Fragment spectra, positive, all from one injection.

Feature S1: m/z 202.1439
83.0857   25;
111.0805   154 <C7H11O+ (C3H9NO2 lost)>;
139.0754   488 <C8H11O2+ (C2H9NO lost)>;
156.1384   271 <C9H18NO+ (CH2O2 lost)>;
167.1068   46 <C10H15O2+ (H2O + NH3 lost)>;
184.1333   999 <C10H18NO2+ (H2O lost)>;
202.1439   47 <C10H20NO3+ (precursor)>
Likely formula C10H19NO3 ([M+H]+, ion C10H20NO3+). Retention 147 s.
Chance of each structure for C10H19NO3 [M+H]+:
  8-(dimethylamino)-8-oxooctanoic acid, CN(C)C(=O)CCCCCCC(=O)O (in silico), p=19%
  other, p=81%

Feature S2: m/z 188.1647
83.0858   57 <C6H11+>;
97.1013   67 <C7H13+ (C3H9NO2 lost)>;
100.0757   24;
107.0859   21;
111.0805   106 <C7H11O+ (C3H11NO lost)>;
114.0915   137 <C6H12NO+ (C4H10O lost)>;
125.0962   126 <C8H13O+ (C2H9NO lost)>;
128.1069   39;
153.0914   47;
170.1541   999 <C10H20NO+ (H2O lost)>;
171.1019   28;
188.1646   725 <C10H22NO2+ (precursor)>
Likely formula C10H21NO2 ([M+H]+, ion C10H22NO2+). Retention 147 s.

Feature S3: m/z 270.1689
95.0495   92 <C6H7O+>;
105.0699   87 <C8H9+>;
107.0494   74 <C7H7O+>;
112.0758   180 <C6H10NO+>;
119.0859   91 <C9H11+>;
147.0806   249 <C10H11O+>;
156.1019   125 <C8H14NO2+>;
156.1386   85 <C9H18NO+>;
161.0961   209 <C11H13O+>;
165.0916   126 <C10H13O2+>;
179.1069   155 <C11H15O2+ (C3H9NO2 lost)>;
181.0867   78 <C10H13O3+ (C4H11NO lost)>;
189.0916   384 <C12H13O2+ (C2H11NO2 lost)>;
207.1013   196 <C12H15O3+ (C2H9NO lost)>;
217.1223   173 <C14H17O2+ (2 H2O + NH3 lost)>;
225.0942   90;
234.1476   102;
235.0970   82;
235.1331   213 <C14H19O3+ (H2O + NH3 lost)>;
252.1595   247 <C14H22NO3+ (H2O lost)>;
253.1432   84 <C14H21O4+ (NH3 lost)>;
270.1702   999 <C14H24NO4+ (precursor)>
Tentative composition C14H24NO4+. Retention 148 s.

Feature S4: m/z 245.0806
120.0807   66;
121.0285   166 <C7H5O2+>;
133.0285   226 <C8H5O2+>;
151.0391   57 <C8H7O3+ (C6H6O lost)>;
168.1099   21;
227.0704   999 <C14H11O3+ (H2O lost)>;
245.0803   125 <C14H13O4+ (precursor)>
Likely formula C14H12O4 ([M+H]+, ion C14H13O4+). Likely class: Benzene and substituted derivatives. Retention 151 s.

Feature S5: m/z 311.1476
90.9769   49;
93.0700   55 <C7H9+>;
105.0701   51 <C8H9+>;
107.0855   45 <C8H11+>;
111.0431   54;
115.1210   46;
121.0620   66 <C6H10NaO+>;
123.0413   293 <C5H8NaO2+>;
123.0805   72 <C8H11O+>;
125.0211   56 <C4H6NaO3+>;
133.1006   52 <C10H13+>;
163.0389   86 <C9H7O3+>;
179.0679   167 <C8H12NaO3+>;
181.0842   394 <C8H14NaO3+>;
193.0836   109 <C9H14NaO3+>;
194.7976   53;
217.7989   42;
237.1096   381 <C11H18NaO4+ (C3H6O2 lost)>;
251.1257   61 <C12H20NaO4+ (C2H4O2 lost)>;
253.1411   146 <C12H22NaO4+ (C2H2O2 lost)>;
293.1390   69;
311.1463   999 <C14H24NaO6+ (precursor)>
Likely formula C14H24O6 ([M+Na]+, ion C14H24NaO6+). Retention 156 s.

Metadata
Sample origin: Marinobacter
Instrument: Q Exactive
Preparation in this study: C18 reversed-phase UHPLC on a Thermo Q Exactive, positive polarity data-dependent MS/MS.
Project: Bacterial inhibitory zone exp 20190118
